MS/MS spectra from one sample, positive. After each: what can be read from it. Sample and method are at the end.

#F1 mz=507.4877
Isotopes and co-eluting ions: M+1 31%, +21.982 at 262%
69.0698:100[C5H9+] 83.0854:67[C6H11+] 55.0544:53[C4H7+] 254.2480:48[C16H32NO+] 97.1011:42[C7H13+] 57.0700:41[C4H9+] 81.0698:38[C6H9+] 219.2108:33[C16H27+] 95.0855:31[C7H11+] 135.1167:24[C10H15+] 237.2215:22[C16H29O+] 67.0542:22[C5H7+] 93.0699:21[C7H9+] 97.0648:21[C6H9O+] 100.0756:18[C5H10NO+] 111.0805:17[C7H11O+] 114.0914:17[C6H12NO+] 121.1013:17[C9H13+] 71.0855:17[C5H11+] 79.0542:17[C6H7+] 107.0853:16[C8H11+] 86.0599:16[C4H8NO+] 149.1326:14[C11H17+] 111.1168:13[C8H15+] 109.1011:13[C8H13+] 128.1070:11[C7H14NO+] 163.1479:11[C12H19+] 123.1171:9[C9H15+]
-> Ion formula C32H63N2O2+; adduct and structure open. Confidence 0.92. Retention 621 s. Energy setting: 60.

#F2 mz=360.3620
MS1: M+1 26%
91.0542:100[C7H7+] 360.3622:35[precursor] 58.0652:25[C3H8N+] 268.2997:13[C18H38N+ (C7H8 lost)] 65.0385:7[C5H5+]
-> Ion formula C25H46N+; adduct and structure open. Likely class: Benzene and substituted derivatives. Confidence 1.00. Retention 596 s. Energy setting: 60.

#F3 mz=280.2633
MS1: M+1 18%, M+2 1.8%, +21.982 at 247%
81.0698:100[C6H9+] 67.0542:93[C5H7+] 69.0698:78[C5H9+] 95.0854:77[C7H11+] 83.0854:42[C6H11+] 109.1011:35[C8H13+] 55.0543:34[C4H7+] 79.0541:34[C6H7+] 91.0541:26[C7H7+] 93.0698:24[C7H9+] 97.1011:21[C7H13+] 263.2367:20[C18H31O+ (NH3 lost)] 245.2263:18[C18H29+ (H2O + NH3 lost)] 105.0698:17[C8H9+] 57.0700:15[C4H9+] 123.1167:15[C9H15+] 133.1011:14[C10H13+] 107.0854:14[C8H11+] 119.0855:13[C9H11+] 121.1011:12[C9H13+] 147.1167:10[C11H15+] 97.0647:10[C6H9O+] 100.0756:9[C5H10NO+] 114.0913:9[C6H12NO+] 71.0854:8[C5H11+] 149.1324:8[C11H17+] 161.1324:8 135.1168:8[C10H15+]
-> Ion formula C18H34NO+; adduct and structure open. Likely class: Fatty Acyls. Confidence 1.00. Retention 629 s. Energy setting: 60.

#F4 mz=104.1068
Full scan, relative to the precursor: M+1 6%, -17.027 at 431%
104.1069:100[precursor] 60.0808:33[C3H10N+ (C2H4O lost)] 58.0652:6[C3H8N+ (C2H6O lost)] 86.0964:1[C5H12N+ (H2O lost)] 59.0731:1
-> Ion formula C5H14NO+; adduct and structure open. Likely class: Organonitrogen compounds. May be an in-source fragment. Confidence 1.00. Retention 601 s. Energy setting: 60.

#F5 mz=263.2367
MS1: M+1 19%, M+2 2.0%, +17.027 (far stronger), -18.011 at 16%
67.0542:100[C5H7+] 81.0698:91[C6H9+] 95.0854:67[C7H11+] 79.0541:32[C6H7+] 109.1011:24[C8H13+] 263.2368:23[precursor] 93.0698:22[C7H9+] 91.0541:20[C7H7+] 245.2263:13[C18H29+ (H2O lost)] 69.0698:11[C5H9+] 105.0698:11[C8H9+] 123.1168:10[C9H15+] 55.0543:9[C4H7+] 121.1012:9[C9H13+] 107.0854:9[C8H11+] 133.1011:7[C10H13+] 83.0854:7[C6H11+] 119.0853:6[C9H11+] 84.9596:6 65.0386:5[C5H5+] 57.0700:5[C4H9+] 147.1168:5[C11H15+] 137.1326:5[C10H17+] 135.1168:5[C10H15+] 105.0445:4 95.0490:4[C6H7O+] 99.0802:4[C6H11O+] 161.1322:4[C12H17+]
-> Ion formula C18H31O+; adduct and structure open. Likely class: Fatty Acyls. Confidence 1.00. Retention 629 s. Energy setting: 60.

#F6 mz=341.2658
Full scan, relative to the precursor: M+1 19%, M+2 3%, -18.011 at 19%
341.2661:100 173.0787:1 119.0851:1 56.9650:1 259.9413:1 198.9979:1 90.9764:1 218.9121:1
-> Unassigned. Retention 617 s. Energy setting: 60.

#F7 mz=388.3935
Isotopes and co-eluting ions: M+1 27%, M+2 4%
91.0542:100[C7H7+] 388.3935:40[precursor] 58.0652:26[C3H8N+] 296.3311:14[C20H42N+ (C7H8 lost)] 65.0385:8[C5H5+] 92.0574:3
-> Ion formula C27H50N+; adduct and structure open. Likely class: Benzene and substituted derivatives. Confidence 1.00. Retention 613 s. Energy setting: 60.

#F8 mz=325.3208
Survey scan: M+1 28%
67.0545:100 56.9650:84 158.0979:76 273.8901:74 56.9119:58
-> Unassigned. Retention 630 s. Energy setting: 60.

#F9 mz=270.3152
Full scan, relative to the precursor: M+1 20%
270.3155:100[precursor] 57.0700:99[C4H9+] 71.0854:49[C5H11+] 85.1012:26[C6H13+] 84.9595:12 232.2734:5 252.9744:5 55.0543:5[C4H7+] 98.9843:4 215.2620:4 50.0143:4 63.9478:4 166.8194:4 56.9651:3 90.9824:3 58.0190:3
-> Ion formula C18H40N+; adduct and structure open. Likely class: Organonitrogen compounds. Confidence 1.00. Retention 612 s. Energy setting: 60.

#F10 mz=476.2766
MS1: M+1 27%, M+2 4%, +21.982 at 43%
335.2582:100[C21H35O3+] 67.0541:85[C5H7+] 79.0541:63[C6H7+] 93.0700:52[C7H9+] 81.0699:43[C6H9+] 62.0602:42[C2H8NO+] 98.9842:42[H4O4P+] 91.0543:41[C7H7+] 95.0856:34[C7H11+] 121.1011:27[C9H13+] 55.0544:26[C4H7+] 69.0700:23[C5H9+] 107.0856:23[C8H11+] 304.2634:20[C20H34NO+] 131.0850:15[C10H11+] 57.0337:13[C3H5O+] 350.9781:13 277.1320:12 90.9766:12 292.7697:12 173.1781:11 61.9511:11 85.0566:11
-> LPE 18:3, C23H42NO7P, [M+H]+; lysophosphatidylethanolamine by its class-specific fragments. Retention 609 s. Energy setting: 60.

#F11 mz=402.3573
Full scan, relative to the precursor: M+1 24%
283.2632:100[C18H35O2+] 57.0700:17[C4H9+] 284.2664:9 71.0855:7[C5H11+] 402.3576:7[precursor] 81.0697:3 69.0698:3 85.1010:3 95.0855:3 67.0542:3 73.0283:3 129.0183:2 55.0545:2 83.0855:2
-> Ion formula C23H48NO4+; adduct and structure open. Confidence 0.99. Retention 595 s. Energy setting: 60.

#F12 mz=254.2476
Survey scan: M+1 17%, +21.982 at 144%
69.0698:100[C5H9+] 83.0854:69[C6H11+] 57.0700:45[C4H9+] 55.0544:43[C4H7+] 97.1011:37[C7H13+] 81.0698:33[C6H9+] 95.0854:25[C7H11+] 67.0542:25[C5H7+] 93.0698:22[C7H9+] 254.2477:22[precursor] 79.0541:20[C6H7+] 219.2105:20[C16H27+ (H2O + NH3 lost)] 135.1168:19[C10H15+] 71.0854:19[C5H11+] 100.0756:18[C5H10NO+] 97.0647:17[C6H9O+] 121.1011:16[C9H13+] 114.0913:15[C6H12NO+] 86.0599:15[C4H8NO+] 149.1325:13 107.0855:12[C8H11+] 111.0804:12[C7H11O+] 237.2214:12[C16H29O+ (NH3 lost)] 111.1167:12[C8H15+] 109.1012:11[C8H13+] 128.1069:9[C7H14NO+] 125.0961:8[C8H13O+] 123.1167:8[C9H15+]
-> Ion formula C16H32NO+; adduct and structure open. Confidence 1.00. Retention 620 s. Energy setting: 60.

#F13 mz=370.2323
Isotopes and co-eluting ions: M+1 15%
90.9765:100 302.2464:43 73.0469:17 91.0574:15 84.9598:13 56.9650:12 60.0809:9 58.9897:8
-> Not annotated. Retention 631 s. Energy setting: 60.

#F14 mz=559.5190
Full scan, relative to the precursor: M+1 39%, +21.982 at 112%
81.0698:100[C6H9+] 67.0542:78[C5H7+] 95.0854:70[C7H11+] 69.0698:60[C5H9+] 55.0543:45[C4H7+] 83.0854:34[C6H11+] 109.1011:33[C8H13+] 79.0541:32[C6H7+] 91.0541:25[C7H7+] 93.0697:21[C7H9+] 263.2369:19[C18H31O+] 245.2260:19[C18H29+] 123.1168:16[C9H15+] 97.1012:16[C7H13+] 105.0698:15[C8H9+] 133.1010:14[C10H13+] 119.0854:13[C9H11+] 57.0700:13[C4H9+] 107.0853:13[C8H11+] 121.1009:13[C9H13+] 100.0754:12[C5H10NO+] 97.0647:11[C6H9O+] 161.1325:9[C12H17+] 147.1165:9[C11H15+] 114.0915:8[C6H12NO+] 71.0854:8[C5H11+] 135.1168:8[C10H15+] 86.0603:7[C4H8NO+]
-> Ion formula C36H67N2O2+; adduct and structure open. Confidence 0.95. Retention 630 s. Energy setting: 60.

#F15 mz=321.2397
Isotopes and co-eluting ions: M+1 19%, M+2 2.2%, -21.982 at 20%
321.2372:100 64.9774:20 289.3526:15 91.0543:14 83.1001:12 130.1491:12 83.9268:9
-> No annotation. Retention 603 s. Energy setting: 60.

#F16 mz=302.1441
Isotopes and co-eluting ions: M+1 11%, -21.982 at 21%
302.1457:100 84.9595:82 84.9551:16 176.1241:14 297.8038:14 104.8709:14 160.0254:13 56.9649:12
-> Unassigned. Retention 616 s. Energy setting: 60.

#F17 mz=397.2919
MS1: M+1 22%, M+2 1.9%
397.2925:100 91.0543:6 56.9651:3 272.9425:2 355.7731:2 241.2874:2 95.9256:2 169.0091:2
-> Unknown. Retention 600 s. Energy setting: 60.

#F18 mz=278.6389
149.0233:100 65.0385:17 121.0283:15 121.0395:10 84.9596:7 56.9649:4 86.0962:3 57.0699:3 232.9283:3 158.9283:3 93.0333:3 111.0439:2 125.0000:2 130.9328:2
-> Unknown. Retention 602 s. Energy setting: 60.

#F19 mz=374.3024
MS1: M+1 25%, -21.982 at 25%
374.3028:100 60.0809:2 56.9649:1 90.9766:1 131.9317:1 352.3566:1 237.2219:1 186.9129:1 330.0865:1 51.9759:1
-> No annotation. Retention 625 s. Energy setting: 60.

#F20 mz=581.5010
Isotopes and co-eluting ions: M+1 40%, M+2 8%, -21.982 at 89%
302.2455:100[C18H33NNaO+] 303.2490:10 301.1416:5
-> Ion formula C36H66N2NaO2+; adduct and structure open. Confidence 0.93. Retention 630 s. Energy setting: 60.

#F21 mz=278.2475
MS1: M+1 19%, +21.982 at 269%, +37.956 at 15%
67.0541:100[C5H7+] 81.0698:92[C6H9+] 95.0854:60[C7H11+] 79.0541:37[C6H7+] 93.0698:28[C7H9+] 109.1011:25[C8H13+] 91.0541:19[C7H7+] 261.2213:16[C18H29O+ (NH3 lost)] 107.0854:14[C8H11+] 69.0698:13[C5H9+] 149.0231:12 123.1167:11[C9H15+] 121.1010:10[C9H13+] 105.0698:10[C8H9+] 135.1168:10[C10H15+] 55.0543:9[C4H7+] 65.0385:9[C5H5+] 243.2107:8[C18H27+ (H2O + NH3 lost)] 149.1323:7[C11H17+] 119.0855:6[C9H11+] 131.0855:6[C10H11+] 163.1479:6[C12H19+] 105.0447:5 83.0854:5[C6H11+] 145.1010:5[C11H13+] 147.1167:5[C11H15+] 137.1325:4[C10H17+] 133.1012:4[C10H13+]
-> Ion formula C18H32NO+; adduct and structure open. Likely class: Fatty Acyls. Confidence 0.98. Retention 615 s. Energy setting: 60.

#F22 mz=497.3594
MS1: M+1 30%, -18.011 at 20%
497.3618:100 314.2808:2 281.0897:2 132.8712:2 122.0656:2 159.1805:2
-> No confident match or formula. Retention 620 s. Energy setting: 60.

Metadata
Organism: Quercus ilex
Instrument: Thermo Q Exactive Orbitrap
Treatment: control (watered, not inoculated)
Time: day 12
Material: leaf
Method: positive mode
Sample: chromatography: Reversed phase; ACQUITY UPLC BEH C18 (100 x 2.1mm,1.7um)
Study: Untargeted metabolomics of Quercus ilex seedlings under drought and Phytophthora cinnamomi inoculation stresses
